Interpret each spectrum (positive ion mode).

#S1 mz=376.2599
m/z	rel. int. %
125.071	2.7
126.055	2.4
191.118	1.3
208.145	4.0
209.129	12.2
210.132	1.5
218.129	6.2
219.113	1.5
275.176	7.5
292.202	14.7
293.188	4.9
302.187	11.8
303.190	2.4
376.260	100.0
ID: Composition C21H34N3O3+; not identified further. Class: Benzene and substituted derivatives. Elutes at 8.2 min.

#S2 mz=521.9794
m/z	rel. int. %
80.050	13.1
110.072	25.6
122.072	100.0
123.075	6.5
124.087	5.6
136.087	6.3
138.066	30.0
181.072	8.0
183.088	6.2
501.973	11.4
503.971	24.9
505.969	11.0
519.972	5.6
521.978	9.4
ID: Formula only (level 4): ion C17H10BrFN7O7+; adduct uncertain. Elutes at 5.3 min.

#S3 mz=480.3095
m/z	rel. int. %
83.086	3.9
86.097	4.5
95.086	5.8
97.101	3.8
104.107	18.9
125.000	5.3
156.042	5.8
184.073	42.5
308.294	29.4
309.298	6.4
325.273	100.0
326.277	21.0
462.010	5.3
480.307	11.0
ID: Fragments are those of a lysophosphatidylcholine. Mass fits LPC 15:1, C23H46NO7P, as [M+H]+. Double-bond position and branching are not determined. Elutes at 9.2 min.

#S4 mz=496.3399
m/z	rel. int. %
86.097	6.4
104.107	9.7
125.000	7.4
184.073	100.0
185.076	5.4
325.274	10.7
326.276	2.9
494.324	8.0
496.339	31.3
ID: LPC 16:0, C24H50NO7P, [M+H]+; lysophosphatidylcholine by its class-specific fragments. Elutes at 9.3 min.

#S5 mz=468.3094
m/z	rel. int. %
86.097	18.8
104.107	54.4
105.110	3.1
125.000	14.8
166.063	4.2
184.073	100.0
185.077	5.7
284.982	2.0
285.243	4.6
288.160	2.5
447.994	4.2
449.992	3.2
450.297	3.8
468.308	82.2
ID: lysophosphatidylcholine; LPC 14:0; C22H46NO7P; [M+H]+. Elutes at 8.7 min.

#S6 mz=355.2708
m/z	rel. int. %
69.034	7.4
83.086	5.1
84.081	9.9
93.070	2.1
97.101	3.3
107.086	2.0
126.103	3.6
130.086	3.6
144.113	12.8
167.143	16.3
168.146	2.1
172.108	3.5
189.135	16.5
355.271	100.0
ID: Ion C18H35N4O3+, likely [M+H]+ of C18H34N4O3; structure open. Elutes at 7.0 min.

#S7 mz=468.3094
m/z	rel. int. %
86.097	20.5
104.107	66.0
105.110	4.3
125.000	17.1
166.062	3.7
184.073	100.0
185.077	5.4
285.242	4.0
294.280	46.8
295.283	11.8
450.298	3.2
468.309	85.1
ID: Fragments are those of a lysophosphatidylcholine. Mass fits LPC 14:0, C22H46NO7P, as [M+H]+. Branching and the place of the chain on the backbone are not determined. Elutes at 8.7 min.

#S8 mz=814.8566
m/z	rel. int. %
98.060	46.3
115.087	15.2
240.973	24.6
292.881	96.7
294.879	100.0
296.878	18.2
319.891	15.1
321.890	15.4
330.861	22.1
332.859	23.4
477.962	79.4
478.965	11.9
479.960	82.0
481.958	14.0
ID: C24H26Br4N4O8, seen as [M+H]+. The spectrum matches Aerothionin, COC1=C(Br)C(O)C2(C=C1Br)CC(C(=O)NCCCCNC(=O)C1=NOC3(C=C(Br)C(OC)=C(Br)C3O)C1)=NO2 (MSI level 2). Isomers are not excluded. Elutes at 8.4 min.

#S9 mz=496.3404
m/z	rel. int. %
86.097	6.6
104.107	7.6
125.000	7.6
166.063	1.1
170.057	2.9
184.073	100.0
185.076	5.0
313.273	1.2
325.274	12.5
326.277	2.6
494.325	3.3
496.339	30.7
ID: Lipid: LPC 16:0 (C24H50NO7P, [M+H]+). Elutes at 9.3 min.

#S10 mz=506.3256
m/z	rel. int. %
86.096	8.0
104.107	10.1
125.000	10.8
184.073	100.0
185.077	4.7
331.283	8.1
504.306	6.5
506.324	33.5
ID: lysophosphatidylcholine; LPC 17:2; C25H48NO7P; [M+H]+. Elutes at 8.8 min.

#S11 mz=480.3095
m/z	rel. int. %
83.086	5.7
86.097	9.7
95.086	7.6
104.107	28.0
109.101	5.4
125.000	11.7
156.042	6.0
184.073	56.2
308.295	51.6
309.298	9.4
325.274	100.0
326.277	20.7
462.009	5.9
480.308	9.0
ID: Fragments are those of a lysophosphatidylcholine. Mass fits LPC 15:1, C23H46NO7P, as [M+H]+. Elutes at 9.2 min.

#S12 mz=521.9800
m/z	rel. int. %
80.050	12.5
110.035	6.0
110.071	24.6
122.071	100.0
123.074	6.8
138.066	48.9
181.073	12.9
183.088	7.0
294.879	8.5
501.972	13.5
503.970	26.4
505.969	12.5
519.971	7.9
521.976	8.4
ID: Level 4: C17H10BrFN7O7+. Elutes at 5.4 min.

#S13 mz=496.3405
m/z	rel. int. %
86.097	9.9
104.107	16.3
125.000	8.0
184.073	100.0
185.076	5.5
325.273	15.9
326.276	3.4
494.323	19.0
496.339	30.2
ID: lysophosphatidylcholine; LPC 16:0; C24H50NO7P; [M+H]+. The spectrum gives chain length, not branching or attachment site. Elutes at 9.2 min.

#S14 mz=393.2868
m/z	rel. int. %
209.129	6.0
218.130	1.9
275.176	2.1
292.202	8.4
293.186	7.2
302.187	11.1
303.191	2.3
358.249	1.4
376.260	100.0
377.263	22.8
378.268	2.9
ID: Composition C21H37N4O3+; not identified further. Class: Benzene and substituted derivatives. Elutes at 8.2 min.

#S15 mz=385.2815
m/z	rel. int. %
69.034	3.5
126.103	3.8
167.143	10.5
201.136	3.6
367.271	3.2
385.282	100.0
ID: C19H37N4O4+ fits the precursor and fragments; [M+H]+ of C19H36N4O4. Structure not assigned. Elutes at 7.2 min.

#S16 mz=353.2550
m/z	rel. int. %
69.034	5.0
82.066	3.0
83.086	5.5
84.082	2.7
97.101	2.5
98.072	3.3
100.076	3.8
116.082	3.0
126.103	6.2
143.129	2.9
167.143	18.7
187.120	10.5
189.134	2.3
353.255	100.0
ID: Formula C18H32N4O3 ([M+H]+), rings plus double bonds: 5. No structure assigned. Elutes at 7.3 min.

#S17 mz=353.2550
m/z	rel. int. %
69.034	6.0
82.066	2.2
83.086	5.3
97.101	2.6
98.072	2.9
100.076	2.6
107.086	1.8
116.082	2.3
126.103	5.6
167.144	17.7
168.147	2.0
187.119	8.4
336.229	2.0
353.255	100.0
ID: C18H33N4O3+ fits the precursor and fragments; [M+H]+ of C18H32N4O3. Structure not assigned. Elutes at 7.2 min.

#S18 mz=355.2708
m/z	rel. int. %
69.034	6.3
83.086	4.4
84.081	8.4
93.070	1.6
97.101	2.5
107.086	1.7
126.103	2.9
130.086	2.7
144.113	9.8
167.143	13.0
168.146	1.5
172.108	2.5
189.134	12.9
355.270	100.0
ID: Ion C18H35N4O3+, likely [M+H]+ of C18H34N4O3; structure open. Class: Carboxylic acids and derivatives. Elutes at 7.1 min.

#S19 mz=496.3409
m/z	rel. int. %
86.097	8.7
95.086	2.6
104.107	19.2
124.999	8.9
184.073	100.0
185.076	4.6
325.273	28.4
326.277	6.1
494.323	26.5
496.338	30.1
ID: Level 3: LPC 16:0 | C24H50NO7P | [M+H]+. Elutes at 9.2 min.

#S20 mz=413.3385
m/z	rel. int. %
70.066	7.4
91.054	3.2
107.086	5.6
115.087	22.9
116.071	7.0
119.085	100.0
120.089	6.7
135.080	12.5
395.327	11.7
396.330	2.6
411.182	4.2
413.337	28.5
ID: Ion C23H45N2O4+, likely [M+H]+ of C23H44N2O4; structure open. Elutes at 8.9 min.

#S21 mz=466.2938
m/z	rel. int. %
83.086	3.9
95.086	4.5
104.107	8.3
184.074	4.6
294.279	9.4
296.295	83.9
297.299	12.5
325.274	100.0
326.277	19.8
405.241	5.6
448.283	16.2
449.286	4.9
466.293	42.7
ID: Fragments are those of a lysophosphatidylethanolamine. Mass fits LPE 17:1, C22H44NO7P, as [M+H]+. Elutes at 9.3 min.

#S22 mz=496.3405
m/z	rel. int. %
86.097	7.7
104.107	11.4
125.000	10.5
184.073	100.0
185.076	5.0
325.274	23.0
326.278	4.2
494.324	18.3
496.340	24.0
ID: LPC 16:0, C24H50NO7P, [M+H]+; lysophosphatidylcholine by its class-specific fragments. Elutes at 9.1 min.

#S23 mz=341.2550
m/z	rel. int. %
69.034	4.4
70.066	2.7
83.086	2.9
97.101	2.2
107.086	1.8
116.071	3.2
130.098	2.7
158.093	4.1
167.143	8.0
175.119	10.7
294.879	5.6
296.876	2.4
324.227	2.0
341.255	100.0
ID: [M+H]+ of FA 11:1 amide of arginine, C17H32N4O3. Elutes at 7.0 min.

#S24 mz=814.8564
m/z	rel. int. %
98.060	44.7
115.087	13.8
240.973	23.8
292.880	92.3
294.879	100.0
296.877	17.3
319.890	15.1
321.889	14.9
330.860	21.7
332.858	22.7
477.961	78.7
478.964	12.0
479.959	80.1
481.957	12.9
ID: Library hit: Aerothionin; C24H26Br4N4O8; [M+H]+; COC1=C(Br)C(O)C2(C=C1Br)CC(C(=O)NCCCCNC(=O)C1=NOC3(C=C(Br)C(OC)=C(Br)C3O)C1)=NO2. Stereochemistry is not determined. Class: Organoheterocyclic compounds / Azolines. Elutes at 8.4 min.

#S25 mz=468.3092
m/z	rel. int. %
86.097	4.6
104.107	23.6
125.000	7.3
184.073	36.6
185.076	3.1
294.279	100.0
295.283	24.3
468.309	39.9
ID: Fragments are those of a lysophosphatidylcholine. Mass fits LPC 14:0, C22H46NO7P, as [M+H]+. Branching and the place of the chain on the backbone are not determined. Elutes at 8.7 min.

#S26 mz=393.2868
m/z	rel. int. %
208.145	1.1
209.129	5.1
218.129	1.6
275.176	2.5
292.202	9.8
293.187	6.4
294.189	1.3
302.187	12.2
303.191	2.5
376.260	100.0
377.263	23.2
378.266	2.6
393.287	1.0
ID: Composition C21H37N4O3+; not identified further. Class: Benzene and substituted derivatives. Elutes at 8.2 min.

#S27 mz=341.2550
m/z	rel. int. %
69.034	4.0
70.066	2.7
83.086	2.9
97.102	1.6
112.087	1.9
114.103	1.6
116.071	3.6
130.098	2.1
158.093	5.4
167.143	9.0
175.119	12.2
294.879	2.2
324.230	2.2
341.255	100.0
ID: C17H32N4O3, [M+H]+: FA 11:1 amide of arginine or an isomer (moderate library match). The chain is known only by its carbons and double bonds. (N-acyl amide). Elutes at 7.0 min.

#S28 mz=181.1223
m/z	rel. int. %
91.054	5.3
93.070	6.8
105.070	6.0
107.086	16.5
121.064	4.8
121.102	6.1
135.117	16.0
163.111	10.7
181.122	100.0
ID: Tentative: Dihydroactinidiolide (C11H16O2, [M+H]+), CC1(C)CCCC2(C)OC(=O)C=C12, or a close isomer. Compound class: Benzofurans. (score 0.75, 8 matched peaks). Elutes at 7.1 min.

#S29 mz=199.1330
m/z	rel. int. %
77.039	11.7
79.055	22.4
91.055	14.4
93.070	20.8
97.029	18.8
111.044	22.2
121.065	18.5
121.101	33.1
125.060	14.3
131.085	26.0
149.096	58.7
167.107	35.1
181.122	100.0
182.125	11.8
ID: Composition C11H19O3+; not identified further. Elutes at 8.5 min.

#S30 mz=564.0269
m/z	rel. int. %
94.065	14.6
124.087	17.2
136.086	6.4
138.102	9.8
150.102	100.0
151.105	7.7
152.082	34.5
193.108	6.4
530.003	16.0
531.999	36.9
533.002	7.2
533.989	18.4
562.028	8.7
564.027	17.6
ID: Formula only (level 4): C24H12BrF2N7O3, [M+H]+. Elutes at 6.2 min.

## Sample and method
Sample origin: Aplysina (sponge)
Material: frozen sponge tissue
Extract: dichloromethane-methanol (1:1)
Method: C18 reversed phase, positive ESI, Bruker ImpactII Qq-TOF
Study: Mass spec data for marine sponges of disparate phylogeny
